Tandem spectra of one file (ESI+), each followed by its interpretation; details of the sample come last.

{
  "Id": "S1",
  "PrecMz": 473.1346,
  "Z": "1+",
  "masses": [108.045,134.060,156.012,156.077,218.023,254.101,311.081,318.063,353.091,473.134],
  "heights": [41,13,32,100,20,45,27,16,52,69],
  "label": ["C6H6NO+","C8H8NO+","C6H6NO2S+","C6H10N3O2+","","C12H16NO5+","C12H15N4O4S+ (C6H10O5 lost)","C12H16NO7S+ (C6H9N3O2 lost)","","C18H25N4O9S+ precursor"]
}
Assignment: C18H25N4O9S+; most likely C18H24N4O9S as [M+H]+. No structure assigned. Class: Benzene and substituted derivatives. Estimated probability 1.00. RT 3.2 min.
Ranked candidates for C18H24N4O9S [M+H]+: COc1cc(NS(=O)(=O)c2ccc(NC3OC(CO)C(O)C(O)C3O)cc2)nc(OC)n1 (in silico), p=0.18; other, p=0.82

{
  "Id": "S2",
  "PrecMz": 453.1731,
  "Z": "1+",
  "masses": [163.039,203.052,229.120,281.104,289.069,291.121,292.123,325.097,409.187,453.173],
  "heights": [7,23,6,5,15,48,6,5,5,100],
  "label": ["C9H7O3+","C6H12NaO6+","C13H18NaO2+","","","C14H20NaO5+ (C6H10O5 lost)","","","","C20H30NaO10+ precursor"]
}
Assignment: C20H30NaO10+; most likely C20H30O10 as [M+Na]+. No structure assigned. Estimated probability 0.96. RT 3.6 min.

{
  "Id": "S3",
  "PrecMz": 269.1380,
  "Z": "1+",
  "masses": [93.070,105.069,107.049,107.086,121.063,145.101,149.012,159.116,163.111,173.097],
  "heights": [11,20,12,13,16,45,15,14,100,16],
  "label": ["C7H9+ (C7H12O5 lost)","C8H9+ (C6H12O5 lost)","C7H7O+ (C7H14O4 lost)","C8H11+ (C6H10O5 lost)","","C11H13+ (C3H8O5 lost)","","C12H15+ (C2H6O5 lost)","C11H15O+ (C3H6O4 lost)",""]
}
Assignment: C14H21O5+; most likely C14H20O5 as [M+H]+. No structure assigned. Estimated probability 0.97. RT 3.6 min.

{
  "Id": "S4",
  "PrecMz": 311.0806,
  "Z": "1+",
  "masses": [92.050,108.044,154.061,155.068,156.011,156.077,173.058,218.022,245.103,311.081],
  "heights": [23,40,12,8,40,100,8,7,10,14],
  "label": ["C6H6N+","C6H6NO+","C6H8N3O2+ (C6H7NO2S lost)","","C6H6NO2S+ (C6H9N3O2 lost)","C6H10N3O2+ (C6H5NO2S lost)","","C6H8N3O4S+ (C6H7N lost)","C12H13N4O2+ (H2O2S lost)","C12H15N4O4S+ precursor"]
}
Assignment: Composition C12H15N4O4S+; not identified further. Class: Benzene and substituted derivatives. Estimated probability 1.00. RT 3.9 min.

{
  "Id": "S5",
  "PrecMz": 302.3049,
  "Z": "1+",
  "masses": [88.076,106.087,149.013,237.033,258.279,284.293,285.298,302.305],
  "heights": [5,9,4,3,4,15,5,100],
  "label": ["","","","","C16H36NO+ (C2H4O lost)","C18H38NO+ (H2O lost)","","C18H40NO2+ precursor"]
}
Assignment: Composition C18H40NO2+; not identified further. Estimated probability 1.00. RT 5.9 min.

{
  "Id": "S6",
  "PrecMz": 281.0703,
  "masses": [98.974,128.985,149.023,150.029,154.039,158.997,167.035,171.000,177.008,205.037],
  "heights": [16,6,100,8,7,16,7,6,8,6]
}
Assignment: Not annotated. RT 7.0 min.

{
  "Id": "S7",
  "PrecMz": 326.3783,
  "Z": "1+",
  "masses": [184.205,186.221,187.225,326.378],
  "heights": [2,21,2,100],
  "label": ["C12H26N+ (C10H22 lost)","C12H28N+ (C10H20 lost)","","C22H48N+ precursor"]
}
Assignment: Didecyl-dimethylammonium, CCCCCCCCCC[N+](C)(C)CCCCCCCCCC or a close isomer (C22H48N, [M]+). Class: Organonitrogen compounds. Estimated probability 0.96. RT 7.4 min.
Ranked candidates for C22H48N [M]+: Didecyl-dimethylammonium, CCCCCCCCCC[N+](C)(C)CCCCCCCCCC, p=0.96; other, p=0.04

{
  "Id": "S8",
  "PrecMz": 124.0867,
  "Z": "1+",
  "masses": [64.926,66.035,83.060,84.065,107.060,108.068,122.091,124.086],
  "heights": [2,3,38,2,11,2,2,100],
  "label": ["","","C4H7N2+ (C2H3N lost)","","C6H7N2+ (NH3 lost)","","","C6H10N3+ precursor"]
}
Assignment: Composition C6H10N3+; not identified further. Class: Diazines. Estimated probability 1.00. RT 12.2 min.

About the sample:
Organism or sample type: Malus domestica
Mass spectrometer: maXis
Sample metadata: material: apple cider; extract: ethanol-water (9:1); strain: Fuji; method: maXis Impact HD, C18, positive
